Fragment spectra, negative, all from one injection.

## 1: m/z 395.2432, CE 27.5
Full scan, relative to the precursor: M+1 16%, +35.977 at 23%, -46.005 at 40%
59.0136: 100 (C2H3O2-)
395.2439: 98 (precursor)
277.1819: 33 (C17H25O3-)
177.0782: 21 (C7H13O5-)
135.0676: 14 (C5H11O4-)
91.9771: 8
147.0673: 8 (C6H11O4-)
277.2097: 6
91.9721: 6
260.7540: 6
247.8427: 6
Best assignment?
The ion is C22H35O6-. Retention 1.8 min.

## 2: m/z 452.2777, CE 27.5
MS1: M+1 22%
227.2024: 100 (C14H27O2-)
224.0701: 10 (C7H15NO5P-)
452.2790: 6 (precursor)
Identity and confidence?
The ion is C21H43NO7P-. Likely class: Glycerophospholipids. Retention 2.3 min.

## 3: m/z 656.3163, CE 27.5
91.9748: 100
89.0252: 94 (C3H5O3-)
112.9870: 73 (C2H2NaO4-)
423.4096: 40
481.4802: 39
260.1518: 37 (C12H22NO5-)
543.8063: 34
590.5400: 34
Annotation?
The ion is C30H52NNaO11P-. Another ion of the same compound would help confirm this. Retention 2.6 min.

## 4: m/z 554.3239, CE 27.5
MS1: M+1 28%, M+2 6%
329.2487: 100 (C22H33O2-)
224.0700: 34 (C7H15NO5P-)
285.2590: 33 (C21H33-)
255.2332: 11 (C16H31O2-)
242.0804: 9 (C7H17NO6P-)
231.2126: 8 (C17H27-)
554.3257: 8 (precursor)
168.0440: 6 (C4H11NO4P-)
78.9593: 6 (O3P-)
59.0138: 5 (C2H3O2-)
152.9970: 3
91.9745: 2
What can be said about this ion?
The ion is C29H49NO7P-. Likely class: Glycerophospholipids. Retention 2.9 min.

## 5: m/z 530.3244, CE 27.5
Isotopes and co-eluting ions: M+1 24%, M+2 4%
305.2487: 100 (C20H33O2-)
224.0701: 11 (C7H15NO5P-)
530.3257: 5 (precursor)
255.2333: 3
242.0804: 3
78.9592: 2
What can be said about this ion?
The ion is C27H49NO7P-. Retention 3.0 min.

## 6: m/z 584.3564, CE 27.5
89.0251: 100 (C3H5O3-)
329.2486: 30
255.2335: 15 (C16H31O2-)
285.2590: 10 (C21H33-)
152.9974: 7 (C3H6O5P-)
222.0178: 3
254.0440: 3
480.3120: 3
231.2126: 3
484.3900: 2
552.2746: 2
91.9742: 2
Annotation?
The ion is C27H55NO10P-. Another ion of the same compound would help confirm this. Retention 3.0 min.

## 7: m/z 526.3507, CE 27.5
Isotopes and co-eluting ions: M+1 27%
466.3304: 100 (C23H49NO6P- loss of C2H4O2)
377.2472: 4 (C19H38O5P-)
91.9742: 3
395.2578: 3
78.9597: 2
Which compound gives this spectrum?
Likely formula C24H52NO6P ([M+HCOO]-, ion C25H53NO8P-). Likely class: Glycerophospholipids. Retention 3.7 min.

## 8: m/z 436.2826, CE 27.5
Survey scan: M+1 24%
436.2833: 100 (precursor)
196.0388: 51 (C5H11NO5P-)
239.2385: 22 (C16H31O-)
140.0135: 22
78.9595: 17 (O3P-)
375.2306: 9 (C19H36O5P- loss of C2H7NO)
91.9765: 5
148.9308: 3
85.9492: 2
What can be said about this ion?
The ion is C21H43NO6P-. Likely class: Glycerophospholipids. Retention 3.7 min.

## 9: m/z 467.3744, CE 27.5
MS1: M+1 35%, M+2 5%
467.3748: 100 (precursor)
449.3638: 40 (C28H49O4- loss of H2O)
91.9746: 8
51.9323: 5
423.3849: 4 (C27H51O3- loss of CO2)
375.9613: 3
263.2371: 3 (C18H31O-)
405.3748: 3 (C27H49O2- loss of CH2O3)
294.6990: 3
78.9594: 3
389.6664: 3
211.0239: 2
153.9215: 2
What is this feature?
Likely formula C28H52O5 ([M-H]-, ion C28H51O5-). Retention 4.4 min.
Candidates for C28H52O5 [M-H]-, with the chance of each: 11-oxooctacosanedioic acid, O=C(O)CCCCCCCCCCCCCCCCC(=O)CCCCCCCCCC(=O)O, p=0.07; not listed, p=0.93

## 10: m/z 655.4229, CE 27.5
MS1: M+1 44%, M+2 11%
277.1810: 100 (C17H25O3-)
437.2542: 80 (C24H37O7-)
347.2234: 72 (C21H31O4-)
59.0137: 71 (C2H3O2-)
655.4226: 59 (precursor)
205.1604: 16 (C14H21O-)
395.2427: 16 (C22H35O6-)
259.1699: 10 (C17H23O2-)
177.0775: 8 (C7H13O5-)
91.9733: 7
91.9780: 5
187.9417: 4
318.3031: 4
322.8751: 4
163.8060: 4
127.9873: 4
118.0526: 4
Annotation?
Likely formula C39H60O8 ([M-H]-, ion C39H59O8-). Likely class: Benzene and substituted derivatives. Retention 4.7 min.
Candidates for C39H60O8 [M-H]-, with the chance of each: CC(C)(C)c1cc(CCC(=O)OCC(CO)(CO)COC(=O)CCc2cc(C(C)(C)C)c(O)c(C(C)(C)C)c2)cc(C(C)(C)C)c1O, p=0.55; not listed, p=0.45

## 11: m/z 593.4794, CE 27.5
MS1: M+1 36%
593.4799: 100 (precursor)
315.2543: 19 (C18H35O4-)
91.9755: 17
575.4668: 11 (C36H63O5- loss of H2O)
277.2175: 6 (C18H29O2-)
116.8370: 5
207.0142: 5
53.9930: 4
What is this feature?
Tentative composition C36H65O6-. Retention 5.0 min.

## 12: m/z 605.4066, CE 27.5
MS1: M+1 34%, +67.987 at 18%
113.0259: 100 (C5H5O3-)
605.4061: 61 (precursor)
85.0300: 36 (C4H5O2-)
163.0776: 29 (C10H11O2-)
429.3737: 27 (C29H49O2-)
75.0089: 27 (C2H3O3-)
175.0254: 23 (C6H7O6-)
59.0137: 19 (C2H3O2-)
99.0097: 16 (C4H3O3-)
117.0208: 13 (C4H5O4-)
95.0147: 11 (C5H3O2-)
103.0050: 10 (C3H3O4-)
71.0139: 9 (C3H3O2-)
129.0206: 9 (C5H5O4-)
87.0094: 6 (C3H3O3-)
115.0050: 6 (C4H3O4-)
89.0250: 5 (C3H5O3-)
157.0150: 5 (C6H5O5-)
91.9751: 4
57.0343: 3
493.3322: 2
What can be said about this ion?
The ion is C35H57O8-. Retention 5.7 min.

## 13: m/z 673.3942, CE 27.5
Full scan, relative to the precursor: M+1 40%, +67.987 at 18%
605.4057: 100
113.0260: 92 (C5H5O3-)
91.9775: 32
175.0256: 19 (C6H7O6-)
99.0099: 19 (C4H3O3-)
85.0300: 17 (C4H5O2-)
91.9714: 17
429.3754: 15
59.0135: 14 (C2H3O2-)
468.5163: 13
Identity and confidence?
Likely formula C35H58O8 ([M-H+HCOONa]-, ion C36H58NaO10-). Another ion of the same compound would help confirm this. Retention 5.7 min.

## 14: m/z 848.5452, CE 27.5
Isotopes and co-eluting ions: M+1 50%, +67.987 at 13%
303.2331: 100 (C20H31O2-)
277.2175: 64 (C18H29O2-)
91.9733: 13
279.2318: 8 (C18H31O2-)
259.2437: 7 (C19H31-)
436.3524: 6
502.2942: 4 (C25H45NO7P-)
812.9454: 4
495.9080: 4
168.0443: 4
633.9375: 4
741.3852: 4
538.5876: 3
589.0459: 3
Which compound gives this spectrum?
Likely formula C46H78NO8P ([M+HCOO]-, ion C47H79NO10P-). Likely class: Glycerophospholipids. Retention 7.0 min.

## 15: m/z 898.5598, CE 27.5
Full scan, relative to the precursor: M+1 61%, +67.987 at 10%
303.2331: 100 (C20H31O2-)
327.2335: 26
283.2429: 14 (C21H31-)
259.2446: 9 (C19H31-)
91.9737: 9
168.0446: 7 (C4H11NO4P-)
224.0699: 6 (C7H15NO5P-)
838.5365: 5 (C49H77NO8P- loss of C2H4O2)
229.1963: 5 (C17H25-)
552.3077: 4
819.3936: 4
826.0959: 3
236.1955: 2
74.0744: 2
Annotation?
PC 20:4_22:6, C50H80NO8P, [M+HCOO]-; phosphatidylcholine by its class-specific fragments. Retention 7.2 min.

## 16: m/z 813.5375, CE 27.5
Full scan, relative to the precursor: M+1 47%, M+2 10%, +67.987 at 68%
112.9871: 100 (C2H2NaO4-)
91.9765: 10
685.5316: 7
168.0447: 3
781.4798: 2
513.0677: 2
410.2753: 2
104.1366: 2
91.0576: 2
274.3453: 2
Identity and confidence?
The ion is C41H79N2NaO10P-. Another ion of the same compound would help confirm this. Retention 7.2 min.

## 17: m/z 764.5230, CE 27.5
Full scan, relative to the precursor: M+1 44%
279.2336: 100 (C18H31O2-)
277.2158: 77
303.2325: 66 (C20H31O2-)
91.9725: 43
91.9785: 29
168.0439: 22 (C4H11NO4P-)
424.2273: 19 (C22H35NO5P-)
67.0853: 17
Which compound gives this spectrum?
Likely formula C43H76NO8P ([M-H]-, ion C43H75NO8P-). Likely class: Glycerophospholipids. Retention 7.3 min.
Candidates for C43H76NO8P [M-H]-, with the chance of each: CCC=CCC=CCC=CCCCCCCCC(=O)OCC(COP(=O)(O)OCCN(C)C)OC(=O)CCCCCCCC=CCC=CCCCCC, p=0.30; not listed, p=0.70

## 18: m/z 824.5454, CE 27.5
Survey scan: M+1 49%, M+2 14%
277.2174: 100 (C18H29O2-)
279.2331: 94 (C18H31O2-)
303.2330: 67 (C20H31O2-)
253.2175: 43 (C16H29O2-)
91.9768: 14
764.5269: 8 (C43H75NO8P- loss of C2H4O2)
279.2625: 7
259.2433: 6 (C19H31-)
168.0439: 5 (C4H11NO4P-)
277.1874: 5
504.3078: 4
496.7729: 4
369.0094: 4
167.1926: 3
224.0692: 3
191.8081: 3
Identity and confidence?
[M+HCOO]- of PC 36:5, C44H78NO8P (rule-based lipid annotation). Retention 7.3 min.

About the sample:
Organism: Mus musculus
Instrument: Thermo Q Exactive Orbitrap
Medium: high-fat diet
Treatment: dimethyl fumarate
Material: blood plasma
This injection: chromatography: Reversed phase; Thermo Acclaim C30 (150 x 2.1mm,3um); diet: HFD; sample source: Plasma
Study: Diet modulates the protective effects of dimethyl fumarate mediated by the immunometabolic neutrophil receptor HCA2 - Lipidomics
